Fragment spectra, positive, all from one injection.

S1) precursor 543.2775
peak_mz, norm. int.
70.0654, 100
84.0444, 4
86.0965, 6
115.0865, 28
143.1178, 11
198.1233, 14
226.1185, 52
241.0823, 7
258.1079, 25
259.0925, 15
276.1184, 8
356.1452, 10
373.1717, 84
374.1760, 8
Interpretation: Main product ions: 373.1717 C15H25N4O7+, 70.0654 C4H8N+. Likely formula C23H38N6O9 ([M+H]+, ion C23H39N6O9+). Confidence 0.99. tR 3.1 min.
Ranked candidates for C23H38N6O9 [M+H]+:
CCC(C)C(NC(=O)CN)C(=O)N1CCCC1C(=O)NC(CCC(N)=O)C(=O)NC(CCC(=O)O)C(=O)O (in silico): 10%
CC(C)CC(NC(=O)CN)C(=O)N1CCCC1C(=O)NC(CCC(N)=O)C(=O)NC(CCC(=O)O)C(=O)O (in silico): 7%
not listed: 83%

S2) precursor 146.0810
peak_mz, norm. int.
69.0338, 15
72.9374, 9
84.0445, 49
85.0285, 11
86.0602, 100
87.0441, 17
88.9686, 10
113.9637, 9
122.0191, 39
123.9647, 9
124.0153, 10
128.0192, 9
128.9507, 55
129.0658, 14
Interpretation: Peaks explained: 87.0441 C4H7O2+, 86.0602 C4H8NO+, 84.0445 C4H6NO+, 69.0338 C4H5O+. Composition C6H12NO3+; not identified further. Confidence 1.00. tR 0.5 min.
Ranked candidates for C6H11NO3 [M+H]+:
4-acetamidobutanoate, CC(=O)NCCCC(=O)O: 18%
not listed: 82%

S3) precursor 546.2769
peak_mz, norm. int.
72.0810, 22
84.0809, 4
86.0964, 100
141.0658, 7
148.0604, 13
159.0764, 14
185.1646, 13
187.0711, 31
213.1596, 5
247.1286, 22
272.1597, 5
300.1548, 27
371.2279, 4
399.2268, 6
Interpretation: Fragments: 300.1548 C13H22N3O5+, 247.1286 C10H19N2O5+, 187.0711 C7H11N2O4+, 86.0964 C5H12N+. Likely formula C23H39N5O10 ([M+H]+, ion C23H40N5O10+). Likely class: Carboxylic acids and derivatives. Confidence 0.98. tR 3.1 min.
Ranked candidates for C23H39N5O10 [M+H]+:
CCC(C)C(NC(=O)C(CCC(=O)O)NC(=O)CN)C(=O)NC(C(=O)NC(CCC(=O)O)C(=O)O)C(C)C (in silico): 13%
not listed: 87%

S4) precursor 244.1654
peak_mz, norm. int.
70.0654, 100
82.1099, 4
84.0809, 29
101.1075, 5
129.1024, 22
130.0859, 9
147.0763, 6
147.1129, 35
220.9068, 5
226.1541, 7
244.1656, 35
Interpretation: Peaks explained: 147.1129 C6H15N2O2+, 70.0654 C4H8N+. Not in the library, but it fragments like Lysyl-Isoleucine (CCC(C)C(NC(=O)C(N)CCCCN)C(=O)O) offset by -16.0313 = -CH4. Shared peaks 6, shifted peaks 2. Likely C11H21N3O3, observed as [M+H]+. The link is tentative. tR 1.6 min.

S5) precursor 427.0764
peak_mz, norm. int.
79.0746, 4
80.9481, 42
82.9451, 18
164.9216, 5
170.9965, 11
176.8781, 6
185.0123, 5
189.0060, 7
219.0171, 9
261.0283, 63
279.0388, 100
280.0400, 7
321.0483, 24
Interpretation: Not annotated. tR 0.8 min.

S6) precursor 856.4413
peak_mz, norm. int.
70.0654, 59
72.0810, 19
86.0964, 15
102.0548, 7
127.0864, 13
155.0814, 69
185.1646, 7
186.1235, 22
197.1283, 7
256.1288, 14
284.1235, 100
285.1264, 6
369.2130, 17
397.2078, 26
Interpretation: Fragment formulas: 284.1235 C12H18N3O5+, 155.0814 C7H11N2O2+, 70.0654 C4H8N+. Likely formula C37H61N9O14 ([M+H]+, ion C37H62N9O14+). Likely class: Carboxylic acids and derivatives. Confidence 0.98. tR 3.9 min.

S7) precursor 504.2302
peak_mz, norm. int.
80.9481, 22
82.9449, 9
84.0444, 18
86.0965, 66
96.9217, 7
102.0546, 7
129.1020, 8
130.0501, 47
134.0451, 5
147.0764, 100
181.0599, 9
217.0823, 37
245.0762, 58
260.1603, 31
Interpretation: Fragments: 147.0764 C5H11N2O3+, 86.0965 C5H12N+. Likely formula C20H33N5O10 ([M+H]+, ion C20H34N5O10+). Likely class: Polypeptides. Confidence 0.99. tR 0.7 min.
Ranked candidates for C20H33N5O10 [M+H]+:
CC(C)CC(NC(=O)C(CCC(=O)O)NC(=O)C(N)CC(=O)O)C(=O)NC(CCC(N)=O)C(=O)O (in silico): 11%
CCC(C)C(NC(=O)C(CCC(=O)O)NC(=O)C(N)CC(=O)O)C(=O)NC(CCC(N)=O)C(=O)O (in silico): 3%
not listed: 86%

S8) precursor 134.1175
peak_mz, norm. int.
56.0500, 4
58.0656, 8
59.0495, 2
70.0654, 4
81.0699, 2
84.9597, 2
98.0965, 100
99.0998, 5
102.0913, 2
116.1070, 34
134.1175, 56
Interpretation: The precursor loses H2O (water) to 116.1070, H4O2 (two waters) to 98.0965. C6H15NO2, seen as [M+H]+. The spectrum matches Diisopropanolamine, CC(O)CNCC(C)O (MSI level 2). tR 0.4 min.

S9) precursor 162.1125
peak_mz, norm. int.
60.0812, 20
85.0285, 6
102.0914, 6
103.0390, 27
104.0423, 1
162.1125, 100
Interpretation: Assigned ions: 103.0390 C4H7O3+, 60.0812 C3H10N+. Composition C7H16NO3+; not identified further. Confidence 1.00. tR 0.3 min.

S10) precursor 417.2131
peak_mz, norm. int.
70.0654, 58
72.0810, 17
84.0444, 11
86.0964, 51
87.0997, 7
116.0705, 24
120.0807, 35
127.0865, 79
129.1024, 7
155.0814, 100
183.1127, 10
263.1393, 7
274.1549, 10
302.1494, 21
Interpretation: Fragments: 155.0814 C7H11N2O2+, 127.0865 C6H11N2O+, 86.0964 C5H12N+, 70.0654 C4H8N+. Likely formula C21H28N4O5 ([M+H]+, ion C21H29N4O5+). Likely class: Polypeptides. Confidence 0.97. tR 3.9 min.
Ranked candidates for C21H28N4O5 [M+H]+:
NCC(=O)N1CCCC1C(=O)NC(Cc1ccccc1)C(=O)N1CCCC1C(=O)O (in silico): 21%
not listed: 79%

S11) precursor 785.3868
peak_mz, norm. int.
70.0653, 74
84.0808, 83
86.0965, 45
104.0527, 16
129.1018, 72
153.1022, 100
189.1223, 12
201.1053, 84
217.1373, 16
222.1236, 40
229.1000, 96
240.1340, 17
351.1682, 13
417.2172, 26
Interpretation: Fragment formulas: 222.1236 C11H16N3O2+, 153.1022 C8H13N2O+, 129.1018 C6H13N2O+, 86.0965 C5H12N+, 84.0808 C5H10N+, 70.0653 C4H8N+. Likely formula C34H56N8O11S ([M+H]+, ion C34H57N8O11S+). Likely class: Polypeptides. Confidence 0.93. tR 3.8 min.

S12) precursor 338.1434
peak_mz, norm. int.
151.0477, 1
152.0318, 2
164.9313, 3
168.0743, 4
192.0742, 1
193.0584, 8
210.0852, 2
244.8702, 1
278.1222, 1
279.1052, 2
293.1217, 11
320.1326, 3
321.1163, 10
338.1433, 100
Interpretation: Peaks explained: 321.1163 C12H18N4NaO5+, 320.1326 C12H19N5NaO4+, 293.1217 C11H18N4NaO4+, 193.0584 C7H10N2NaO3+, 168.0743 C5H11N3NaO2+, 152.0318 C5H7NNaO3+. Likely formula C12H21N5O5 ([M+Na]+, ion C12H21N5NaO5+). Likely class: Carboxylic acids and derivatives. Confidence 0.99. tR 0.3 min.
Ranked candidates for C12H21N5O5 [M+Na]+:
N2-Acetyl-glutaminyl-glutamamide, CC(=O)NC(CCC(N)=O)C(=O)NC(CCC(N)=O)C(N)=O: 54%
not listed: 46%

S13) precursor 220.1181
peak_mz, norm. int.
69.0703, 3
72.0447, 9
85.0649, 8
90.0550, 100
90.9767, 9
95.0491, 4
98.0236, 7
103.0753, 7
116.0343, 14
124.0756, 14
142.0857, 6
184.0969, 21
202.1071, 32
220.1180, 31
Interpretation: Fragments: 202.1071 C9H16NO4+, 184.0969 C9H14NO3+, 90.0550 C3H8NO2+. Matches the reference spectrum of pantothenic acid. Formula C9H17NO5, ion [M+H]+, structure C(=O)(NCCC(=O)O)C(O)C(C)(C)CO. (Organic oxygen compounds > Organooxygen compounds). tR 0.8 min.

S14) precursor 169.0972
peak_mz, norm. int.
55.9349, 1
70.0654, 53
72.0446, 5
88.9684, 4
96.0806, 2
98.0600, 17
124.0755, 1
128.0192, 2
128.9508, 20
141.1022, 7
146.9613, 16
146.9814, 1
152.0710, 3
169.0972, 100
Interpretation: Likely formula C8H12N2O2 ([M+H]+, ion C8H13N2O2+). Likely class: Carboxylic acids and derivatives. Confidence 0.97. tR 0.7 min.
Ranked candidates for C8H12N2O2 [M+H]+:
Cyclo(-Ala-Pro), CC1N=C(O)C2CCCN2C1=O: 50%
CC1C(=O)NC(=O)C2CCCN12: 3%
not listed: 47%

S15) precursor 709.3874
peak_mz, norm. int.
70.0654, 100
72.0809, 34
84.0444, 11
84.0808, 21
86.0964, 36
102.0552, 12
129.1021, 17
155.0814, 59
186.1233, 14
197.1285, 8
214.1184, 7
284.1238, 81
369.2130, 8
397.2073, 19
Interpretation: Peaks explained: 284.1238 C12H18N3O5+, 70.0654 C4H8N+. Likely formula C32H52N8O10 ([M+H]+, ion C32H53N8O10+). Likely class: Carboxylic acids and derivatives. Confidence 0.96. tR 3.9 min.

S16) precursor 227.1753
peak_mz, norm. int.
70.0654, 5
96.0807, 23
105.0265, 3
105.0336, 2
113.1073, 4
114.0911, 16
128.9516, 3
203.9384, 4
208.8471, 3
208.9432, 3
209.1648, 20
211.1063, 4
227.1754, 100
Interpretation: Fragment formulas: 209.1648 C12H21N2O+, 114.0911 C6H12NO+, 96.0807 C6H10N+. Composition C12H23N2O2+; not identified further. Confidence 1.00. tR 1.5 min.

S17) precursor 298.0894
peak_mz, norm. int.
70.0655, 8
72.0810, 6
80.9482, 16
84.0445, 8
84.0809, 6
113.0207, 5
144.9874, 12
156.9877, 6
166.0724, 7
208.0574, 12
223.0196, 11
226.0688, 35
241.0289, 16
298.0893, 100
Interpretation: Peaks explained: 226.0688 C8H13NNaO5+, 208.0574 C8H11NNaO4+, 84.0445 C4H6NO+, 70.0655 C4H8N+. Likely formula C11H17NO7 ([M+Na]+, ion C11H17NNaO7+). Confidence 0.92. tR 0.6 min.
Ranked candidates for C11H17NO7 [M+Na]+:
CC(O)=NC1C2OCC(O2)C(O)C1OC(C)C(=O)O: 13%
CC(=O)NC1C2COC(O2)C(O)C1OC(C)C(=O)O: 4%
not listed: 83%

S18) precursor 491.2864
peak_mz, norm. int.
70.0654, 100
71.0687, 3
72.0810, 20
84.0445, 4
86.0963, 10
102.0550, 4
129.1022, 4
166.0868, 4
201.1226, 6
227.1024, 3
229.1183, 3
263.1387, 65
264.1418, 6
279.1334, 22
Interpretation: Fragments: 279.1334 C14H19N2O4+, 263.1387 C14H19N2O3+, 201.1226 C9H17N2O3+, 86.0963 C5H12N+, 72.0810 C4H10N+, 70.0654 C4H8N+. Likely formula C25H38N4O6 ([M+H]+, ion C25H39N4O6+). Confidence 0.99. tR 3.9 min.

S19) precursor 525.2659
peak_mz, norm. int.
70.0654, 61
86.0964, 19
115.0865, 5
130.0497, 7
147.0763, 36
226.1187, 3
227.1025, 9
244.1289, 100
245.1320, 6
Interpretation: Fragment formulas: 244.1289 C10H18N3O4+, 147.0763 C5H11N2O3+, 86.0964 C5H12N+, 70.0654 C4H8N+. Composition C23H37N6O8+; not identified further. Likely class: Polypeptides. Confidence 0.94. tR 3.6 min.

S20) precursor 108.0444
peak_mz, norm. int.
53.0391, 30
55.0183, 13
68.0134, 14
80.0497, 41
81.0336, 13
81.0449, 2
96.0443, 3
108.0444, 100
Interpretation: Fragments: 81.0336 C5H5O+, 80.0497 C5H6N+, 68.0134 C3H2NO+, 55.0183 C3H3O+, 53.0391 C4H5+. Best ion formula, uncertain: C6H6NO+. Confidence 0.86. tR 0.4 min.

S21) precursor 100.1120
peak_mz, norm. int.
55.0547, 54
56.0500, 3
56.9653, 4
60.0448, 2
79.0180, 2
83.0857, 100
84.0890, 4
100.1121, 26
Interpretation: Fragments: 83.0857 C6H11+, 55.0547 C4H7+. Composition C6H14N+; not identified further. Likely class: Organonitrogen compounds. Confidence 1.00. tR 0.6 min.

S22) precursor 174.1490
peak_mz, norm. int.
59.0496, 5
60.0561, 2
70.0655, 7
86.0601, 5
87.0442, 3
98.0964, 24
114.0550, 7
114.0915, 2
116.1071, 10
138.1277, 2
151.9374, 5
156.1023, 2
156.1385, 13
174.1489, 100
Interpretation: Peaks explained: 156.1385 C9H18NO+, 116.1071 C6H14NO+, 98.0964 C6H12N+, 86.0601 C4H8NO+, 70.0655 C4H8N+, 59.0496 C3H7O+. Composition C9H20NO2+; not identified further. Confidence 1.00. tR 0.4 min.

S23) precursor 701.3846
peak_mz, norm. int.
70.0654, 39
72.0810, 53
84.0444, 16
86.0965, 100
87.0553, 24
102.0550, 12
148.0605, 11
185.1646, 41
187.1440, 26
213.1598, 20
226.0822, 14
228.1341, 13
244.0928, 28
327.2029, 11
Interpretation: Likely formula C30H52N8O11 ([M+H]+, ion C30H53N8O11+). Likely class: Carboxylic acids and derivatives. Confidence 0.96. tR 3.8 min.

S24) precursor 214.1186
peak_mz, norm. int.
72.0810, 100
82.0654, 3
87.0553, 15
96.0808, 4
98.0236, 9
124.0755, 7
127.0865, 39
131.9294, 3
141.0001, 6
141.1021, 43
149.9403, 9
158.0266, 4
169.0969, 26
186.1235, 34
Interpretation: Assigned ions: 141.1021 C7H13N2O+, 72.0810 C4H10N+. Composition C9H16N3O3+; not identified further. Likely class: Carboxylic acids and derivatives. Confidence 0.92. tR 3.9 min.
Ranked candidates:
Asn-Val, CC(C)C(NC(=O)C(N)CC(N)=O)C(=O)O as [M+H-H2O]+: 14%
2-[(2S,5S)-3,6-dioxo-5-propan-2-ylpiperazin-2-yl]acetamide, CC(C)C1NC(=O)C(CC(N)=O)NC1=O as [M+H]+ (in silico): 7%
not listed: 79%

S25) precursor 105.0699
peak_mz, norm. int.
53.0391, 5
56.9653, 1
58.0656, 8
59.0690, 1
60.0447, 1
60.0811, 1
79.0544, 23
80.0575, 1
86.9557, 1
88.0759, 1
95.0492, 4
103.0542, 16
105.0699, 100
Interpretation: Composition C8H9+; not identified further. Confidence 1.00. tR 1.0 min.
Ranked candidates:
Styrene, C=Cc1ccccc1 as [M+H]+: 30%
4-Ethylphenol, CCc1ccc(O)cc1 as [M+H-H2O]+: 5%
2-Phenylethanol, OCCc1ccccc1 as [M+H-H2O]+: 4%
not listed: 61%

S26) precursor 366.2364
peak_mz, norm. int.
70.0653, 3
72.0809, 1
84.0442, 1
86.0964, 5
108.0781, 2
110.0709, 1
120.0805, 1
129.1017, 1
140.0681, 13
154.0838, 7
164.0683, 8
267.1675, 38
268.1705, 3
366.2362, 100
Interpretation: Fragments: 267.1675 C12H24N2NaO3+, 164.0683 C7H11NNaO2+, 154.0838 C6H13NNaO2+, 140.0681 C5H11NNaO2+. Likely formula C17H33N3O4 ([M+Na]+, ion C17H33N3NaO4+). Confidence 1.00. tR 3.9 min.

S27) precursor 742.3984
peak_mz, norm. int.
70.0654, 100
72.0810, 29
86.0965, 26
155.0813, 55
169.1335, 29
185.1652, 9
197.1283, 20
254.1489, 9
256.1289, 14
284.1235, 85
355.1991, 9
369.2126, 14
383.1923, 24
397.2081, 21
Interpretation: Assigned ions: 284.1235 C12H18N3O5+, 155.0813 C7H11N2O2+, 72.0810 C4H10N+, 70.0654 C4H8N+. Likely formula C33H55N7O12 ([M+H]+, ion C33H56N7O12+). Confidence 0.97. tR 3.8 min.
Ranked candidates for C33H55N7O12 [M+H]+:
CCC(C)C(NC(=O)C(CCC(=O)O)NC(=O)CNC(=O)C1CCCN1C(=O)C(N)C(C)C)C(=O)NC(C(=O)NC(CCC(=O)O)C(=O)O)C(C)C: 43%
CC(C)CC(NC(=O)C(CCC(=O)O)NC(=O)CNC(=O)C1CCCN1C(=O)C(N)C(C)C)C(=O)NC(C(=O)NC(CCC(=O)O)C(=O)O)C(C)C (in silico): 3%
not listed: 54%

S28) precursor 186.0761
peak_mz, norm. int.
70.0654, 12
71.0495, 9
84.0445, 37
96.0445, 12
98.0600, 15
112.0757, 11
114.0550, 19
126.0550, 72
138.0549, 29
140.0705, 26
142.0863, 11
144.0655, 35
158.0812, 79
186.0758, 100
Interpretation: Fragment formulas: 158.0812 C7H12NO3+, 144.0655 C6H10NO3+, 140.0705 C7H10NO2+, 138.0549 C7H8NO2+, 126.0550 C6H8NO2+, 84.0445 C4H6NO+. Composition C8H12NO4+; not identified further. Confidence 1.00. tR 0.4 min.

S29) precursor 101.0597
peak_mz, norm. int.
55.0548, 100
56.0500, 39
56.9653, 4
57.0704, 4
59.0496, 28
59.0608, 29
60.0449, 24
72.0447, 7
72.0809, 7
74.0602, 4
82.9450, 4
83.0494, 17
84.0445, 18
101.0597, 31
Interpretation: Fragments: 83.0494 C5H7O+, 59.0496 C3H7O+, 57.0704 C4H9+, 55.0548 C4H7+. Likely formula C5H8O2 ([M+H]+, ion C5H9O2+). Confidence 0.95. tR 0.4 min.
Ranked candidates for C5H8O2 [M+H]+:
5-valerolactone, O=C1CCCCO1: 24%
4-pentenoic acid, C=CCCC(=O)O: 5%
Gamma-Valerolactone, CC1CCC(=O)O1: 5%
Glutaraldehyde, O=CCCCC=O: 3%
not listed: 63%

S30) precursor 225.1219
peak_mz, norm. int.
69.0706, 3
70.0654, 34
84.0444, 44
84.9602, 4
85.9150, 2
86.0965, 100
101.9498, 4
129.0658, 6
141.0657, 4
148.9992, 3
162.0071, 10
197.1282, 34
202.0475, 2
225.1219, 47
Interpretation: Peaks explained: 86.0965 C5H12N+, 84.0444 C4H6NO+, 70.0654 C4H8N+. Composition C11H17N2O3+; not identified further. Confidence 1.00. tR 3.2 min.
Ranked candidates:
Pyroglutamylleucine, CC(C)CC(NC(=O)C1CCC(=O)N1)C(=O)O as [M+H-H2O]+: 14%
CC(C)CC1NC(=O)C(CCC(=O)O)NC1=O as [M+H-H2O]+: 13%
CC(C)CC1NC(=O)C2CC(=O)CN2C1=O as [M+H]+ (in silico): 3%
not listed: 70%

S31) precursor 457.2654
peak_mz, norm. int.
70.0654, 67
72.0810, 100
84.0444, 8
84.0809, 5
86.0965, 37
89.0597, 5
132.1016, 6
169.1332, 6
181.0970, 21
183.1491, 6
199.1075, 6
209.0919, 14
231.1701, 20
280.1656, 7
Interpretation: Main product ions: 72.0810 C4H10N+, 70.0654 C4H8N+. Likely formula C21H36N4O7 ([M+H]+, ion C21H37N4O7+). Likely class: Polypeptides. Confidence 0.98. tR 3.8 min.
Ranked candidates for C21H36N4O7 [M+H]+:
CC(C)CC(NC(=O)C(NC(=O)C1CCCN1C(=O)C(N)CCC(=O)O)C(C)C)C(=O)O (in silico): 13%
CCC(C)C(NC(=O)C(NC(=O)C1CCCN1C(=O)C(N)CCC(=O)O)C(C)C)C(=O)O (in silico): 6%
not listed: 81%

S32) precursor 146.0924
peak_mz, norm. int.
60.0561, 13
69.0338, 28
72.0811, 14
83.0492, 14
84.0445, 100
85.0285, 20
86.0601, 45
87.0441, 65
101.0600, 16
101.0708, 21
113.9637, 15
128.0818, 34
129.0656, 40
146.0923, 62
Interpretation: Peaks explained: 87.0441 C4H7O2+, 84.0445 C4H6NO+. Composition C5H12N3O2+; not identified further. Confidence 1.00. tR 0.4 min.

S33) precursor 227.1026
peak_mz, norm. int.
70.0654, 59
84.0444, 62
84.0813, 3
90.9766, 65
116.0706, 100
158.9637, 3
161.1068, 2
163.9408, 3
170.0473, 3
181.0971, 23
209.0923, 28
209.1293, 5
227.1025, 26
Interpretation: Losses: H2O (water) to 209.0923, CH2O2 (formic acid (or H2O + CO)) to 181.0971. Diagnostic: 70.0654 pyrrolinium (proline/pyrrolidine immonium). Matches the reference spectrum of PyroGlu-Pro. Formula C10H14N2O4, ion [M+H]+, structure O=C1CCC(C(=O)N2CCCC2C(=O)O)N1. Belongs to Organic acids and derivatives > Carboxylic acids and derivatives. tR 0.9 min.

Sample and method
Source given for the study: food fermentation metagenome
Mass spectrometer: Q Exactive
Preparation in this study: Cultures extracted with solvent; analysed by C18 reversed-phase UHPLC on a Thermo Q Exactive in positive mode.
This injection: method: C18 RP-UHPLC positive, Q Exactive; treatment: monoculture
Study: cheese cultures - Jan 2018
